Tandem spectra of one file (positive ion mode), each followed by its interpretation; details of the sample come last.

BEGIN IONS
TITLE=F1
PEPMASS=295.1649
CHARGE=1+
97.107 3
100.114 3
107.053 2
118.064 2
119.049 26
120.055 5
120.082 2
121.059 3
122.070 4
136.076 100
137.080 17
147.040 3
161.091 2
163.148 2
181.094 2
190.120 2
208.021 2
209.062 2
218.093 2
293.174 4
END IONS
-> H-Tyr-Leu-OH, CC(C)CC(NC(=O)C(N)Cc1ccc(O)cc1)C(=O)O or a close isomer (C15H22N2O4, [M+H]+). tR 2.1 min.
Ranked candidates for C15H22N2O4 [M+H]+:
H-Tyr-Leu-OH, CC(C)CC(NC(=O)C(N)Cc1ccc(O)cc1)C(=O)O 0.39
H-Tyr-Ile-OH, CCC(C)C(NC(=O)C(N)Cc1ccc(O)cc1)C(=O)O 0.09
none of these 0.52
Peak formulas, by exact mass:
119.049 C8H7O+
136.076 C8H10NO+

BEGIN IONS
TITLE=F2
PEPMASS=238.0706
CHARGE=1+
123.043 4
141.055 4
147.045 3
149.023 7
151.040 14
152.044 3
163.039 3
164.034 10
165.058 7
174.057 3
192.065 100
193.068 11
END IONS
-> Likely formula C11H11NO5 ([M+H]+, ion C11H12NO5+). tR 2.3 min.
Ranked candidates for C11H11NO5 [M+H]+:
CC(C(=O)O)N1Cc2c(O)cc(O)cc2C1=O (in silico) 0.19
none of these 0.81
Peak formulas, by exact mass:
123.043 C7H7O2+
149.023 C8H5O3+ (loss of C3H7NO2)
151.040 C8H7O3+ (loss of C3H5NO2)
164.034 C8H6NO3+ (loss of C3H6O2)
192.065 C10H10NO3+ (loss of CH2O2)

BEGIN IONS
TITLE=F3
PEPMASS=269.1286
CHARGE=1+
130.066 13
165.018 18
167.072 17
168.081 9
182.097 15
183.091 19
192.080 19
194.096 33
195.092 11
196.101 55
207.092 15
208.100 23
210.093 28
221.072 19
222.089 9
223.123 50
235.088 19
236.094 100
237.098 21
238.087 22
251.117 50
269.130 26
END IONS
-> Likely formula C16H16N2O2 ([M+H]+, ion C16H17N2O2+). tR 2.6 min.
Ranked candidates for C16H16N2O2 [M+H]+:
Rugulovasine B, CNC1Cc2c[nH]c3cccc(c23)C12C=C(C)C(=O)O2 0.29
CC1=CC2(O)c3cccc4[nH]cc(c34)CC2N(C)C1=O 0.08
none of these 0.63
Peak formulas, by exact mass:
167.072 C12H9N+•
168.081 C12H10N+
182.097 C13H12N+ (loss of C3H5NO2)
183.091 C12H11N2+ (loss of C4H6O2)
192.080 C14H10N+ (loss of C2H7NO2)
194.096 C14H12N+ (loss of C2H5NO2)
195.092 C13H11N2+ (loss of C3H6O2)
207.092 C14H11N2+ (loss of C2H6O2)
208.100 C14H12N2+•
221.072 C14H9N2O+ (loss of C2H8O)
223.123 C15H15N2+ (loss of CH2O2)
236.094 C15H12N2O+•
238.087 C15H12NO2+ (loss of CH5N)
251.117 C16H15N2O+ (loss of H2O)
269.130 precursor

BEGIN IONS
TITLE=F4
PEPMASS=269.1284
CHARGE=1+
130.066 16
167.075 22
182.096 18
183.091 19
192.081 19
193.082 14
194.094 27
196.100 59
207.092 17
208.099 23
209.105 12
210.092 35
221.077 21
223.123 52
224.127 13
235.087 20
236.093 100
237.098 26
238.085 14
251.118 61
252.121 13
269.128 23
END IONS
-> Likely formula C16H16N2O2 ([M+H]+, ion C16H17N2O2+). tR 2.6 min.
Ranked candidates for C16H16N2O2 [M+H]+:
Rugulovasine B, CNC1Cc2c[nH]c3cccc(c23)C12C=C(C)C(=O)O2 0.29
CC1=CC2(O)c3cccc4[nH]cc(c34)CC2N(C)C1=O 0.08
none of these 0.63
Peak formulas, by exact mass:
182.096 C13H12N+ (loss of C3H5NO2)
183.091 C12H11N2+ (loss of C4H6O2)
192.081 C14H10N+ (loss of C2H7NO2)
196.100 C13H12N2+•
207.092 C14H11N2+ (loss of C2H6O2)
208.099 C14H12N2+•
210.092 C14H12NO+ (loss of C2H5NO)
223.123 C15H15N2+ (loss of CH2O2)
235.087 C15H11N2O+ (loss of CH6O)
236.093 C15H12N2O+•
251.118 C16H15N2O+ (loss of H2O)
269.128 precursor

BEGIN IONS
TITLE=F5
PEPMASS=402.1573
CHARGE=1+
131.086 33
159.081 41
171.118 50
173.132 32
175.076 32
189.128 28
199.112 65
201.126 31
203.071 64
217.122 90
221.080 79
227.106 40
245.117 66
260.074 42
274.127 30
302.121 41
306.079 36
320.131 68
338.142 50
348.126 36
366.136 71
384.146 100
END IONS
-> Likely formula C18H27NO7S ([M+H]+, ion C18H28NO7S+). tR 3.0 min.
Peak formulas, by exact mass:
131.086 C10H11+
159.081 C11H11O+
171.118 C13H15+
173.132 C13H17+
189.128 C13H17O+
199.112 C14H15O+
217.122 C14H17O2+
221.080 C12H13O4+
227.106 C15H15O2+
245.117 C15H17O3+
274.127 C16H20NOS+
302.121 C17H20NO2S+
306.079 C15H16NO4S+ (loss of C3H12O3)
320.131 C17H22NO3S+ (loss of CH6O4)
338.142 C17H24NO4S+ (loss of CH2O2 + H2O)
348.126 C18H22NO4S+ (loss of 3 H2O)
366.136 C18H24NO5S+ (loss of 2 H2O)
384.146 C18H26NO6S+ (loss of H2O)

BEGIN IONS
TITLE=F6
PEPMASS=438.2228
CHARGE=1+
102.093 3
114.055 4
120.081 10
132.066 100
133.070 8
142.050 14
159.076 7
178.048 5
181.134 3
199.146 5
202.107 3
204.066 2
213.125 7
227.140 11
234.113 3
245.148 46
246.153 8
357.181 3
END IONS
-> Likely formula C21H31N3O7 ([M+H]+, ion C21H32N3O7+). tR 3.1 min.
Peak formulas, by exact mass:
120.081 C8H10N+
132.066 C5H10NO3+
142.050 C6H8NO3+
159.076 C6H11N2O3+
227.140 C11H19N2O3+
245.148 C11H21N2O4+

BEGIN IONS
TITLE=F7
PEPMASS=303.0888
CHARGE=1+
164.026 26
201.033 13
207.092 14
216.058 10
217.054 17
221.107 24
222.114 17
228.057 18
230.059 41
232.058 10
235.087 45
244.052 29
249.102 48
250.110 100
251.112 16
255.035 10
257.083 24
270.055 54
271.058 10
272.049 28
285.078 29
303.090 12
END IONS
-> Formula C16H15ClN2O2 ([M+H]+), rings plus double bonds: 10. No structure assigned. tR 3.3 min.
Peak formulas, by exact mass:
164.026 C9H7ClN+
201.033 C12H8ClN+•
207.092 C14H11N2+ (loss of C2H5ClO2)
216.058 C13H11ClN+ (loss of C3H5NO2)
217.054 C12H10ClN2+ (loss of C4H6O2)
221.107 C15H13N2+ (loss of CH3ClO2)
228.057 C14H11ClN+ (loss of C2H5NO2)
230.059 C13H11ClN2+•
235.087 C15H11N2O+ (loss of CH5ClO)
244.052 C14H11ClNO+ (loss of C2H5NO)
249.102 C16H13N2O+ (loss of H3ClO)
250.110 C16H14N2O+•
257.083 C15H14ClN2+ (loss of CH2O2)
270.055 C15H11ClN2O+•
285.078 C16H14ClN2O+ (loss of H2O)
303.090 precursor

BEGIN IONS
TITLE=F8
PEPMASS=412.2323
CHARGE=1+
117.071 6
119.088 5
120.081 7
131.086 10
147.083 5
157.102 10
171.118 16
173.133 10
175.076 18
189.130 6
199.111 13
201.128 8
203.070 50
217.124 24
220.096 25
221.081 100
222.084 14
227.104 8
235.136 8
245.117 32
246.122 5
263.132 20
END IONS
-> Ion formula C21H34NO7+; adduct and structure open. tR 3.5 min.
Peak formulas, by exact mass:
131.086 C10H11+
157.102 C12H13+
173.133 C13H17+
175.076 C11H11O2+
199.111 C14H15O+
201.128 C14H17O+
203.070 C12H11O3+
220.096 C12H14NO3+
221.081 C12H13O4+
263.132 C18H17NO+•

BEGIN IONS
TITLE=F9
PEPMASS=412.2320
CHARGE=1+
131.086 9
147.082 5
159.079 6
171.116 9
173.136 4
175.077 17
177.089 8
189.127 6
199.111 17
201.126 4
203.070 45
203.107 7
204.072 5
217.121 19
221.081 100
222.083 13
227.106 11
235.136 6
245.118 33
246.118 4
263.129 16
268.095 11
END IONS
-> Ion formula C21H34NO7+; adduct and structure open. tR 3.6 min.
Peak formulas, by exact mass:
131.086 C10H11+
171.116 C13H15+
189.127 C13H17O+
199.111 C14H15O+
203.070 C12H11O3+
203.107 C13H15O2+
217.121 C14H17O2+
221.081 C12H13O4+
263.129 C15H19O4+
268.095 C13H16O6+•

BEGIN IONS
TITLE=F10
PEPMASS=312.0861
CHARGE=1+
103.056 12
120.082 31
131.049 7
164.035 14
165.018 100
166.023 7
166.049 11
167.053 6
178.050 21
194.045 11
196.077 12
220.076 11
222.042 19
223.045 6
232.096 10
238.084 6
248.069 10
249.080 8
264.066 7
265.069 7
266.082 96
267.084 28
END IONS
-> Likely formula C17H13NO5 ([M+H]+, ion C17H14NO5+). tR 3.7 min.
Peak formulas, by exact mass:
131.049 C9H7O+
164.035 C8H6NO3+
165.018 C8H5O4+
166.049 C8H8NO3+
178.050 C9H8NO3+
194.045 C9H8NO4+
196.077 C13H10NO+
220.076 C15H10NO+ (loss of C2H4O4)
248.069 C13H12O5+•
264.066 C16H10NO3+ (loss of CH4O2)
266.082 C16H12NO3+ (loss of CH2O2)

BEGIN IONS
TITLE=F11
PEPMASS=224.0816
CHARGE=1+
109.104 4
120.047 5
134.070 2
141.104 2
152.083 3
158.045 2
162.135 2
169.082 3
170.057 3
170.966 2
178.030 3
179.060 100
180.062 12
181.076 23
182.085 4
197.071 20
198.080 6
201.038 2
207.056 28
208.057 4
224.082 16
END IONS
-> Best structure, with high confidence: phenazine-1-carboxamide, NC(=O)c1cccc2nc3ccccc3nc12 (C13H9N3O, [M+H]+). tR 3.8 min.
Ranked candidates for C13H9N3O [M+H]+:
phenazine-1-carboxamide, NC(=O)c1cccc2nc3ccccc3nc12 0.91
none of these 0.09
Peak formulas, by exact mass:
179.060 C12H7N2+ (loss of CH3NO)
181.076 C12H9N2+ (loss of HNCO)
197.071 C12H9N2O+ (loss of HCN)
207.056 C13H7N2O+ (loss of NH3)
224.082 precursor

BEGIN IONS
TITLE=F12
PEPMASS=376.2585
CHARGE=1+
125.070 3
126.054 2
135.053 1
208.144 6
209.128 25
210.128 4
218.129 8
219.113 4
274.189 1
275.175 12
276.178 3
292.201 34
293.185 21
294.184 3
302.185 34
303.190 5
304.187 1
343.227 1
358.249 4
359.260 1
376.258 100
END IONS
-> Ion formula C21H34N3O3+; adduct and structure open. Class: Benzene and substituted derivatives. tR 5.2 min.
Peak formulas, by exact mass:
126.054 C6H8NO2+
208.144 C11H18N3O+
209.128 C11H17N2O2+
218.129 C12H16N3O+
219.113 C12H15N2O2+
275.175 C16H23N2O2+
292.201 C16H26N3O2+ (loss of C5H8O)
293.185 C16H25N2O3+ (loss of C5H9N)
302.185 C17H24N3O2+ (loss of C4H10O)
358.249 C21H32N3O2+ (loss of H2O)
376.258 precursor

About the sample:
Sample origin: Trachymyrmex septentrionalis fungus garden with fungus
MS platform: maXis
Method: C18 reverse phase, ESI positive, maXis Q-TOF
Material: fungus garden
Strain: JKS1884
Extract: dichloromethane-methanol 2:1
Title: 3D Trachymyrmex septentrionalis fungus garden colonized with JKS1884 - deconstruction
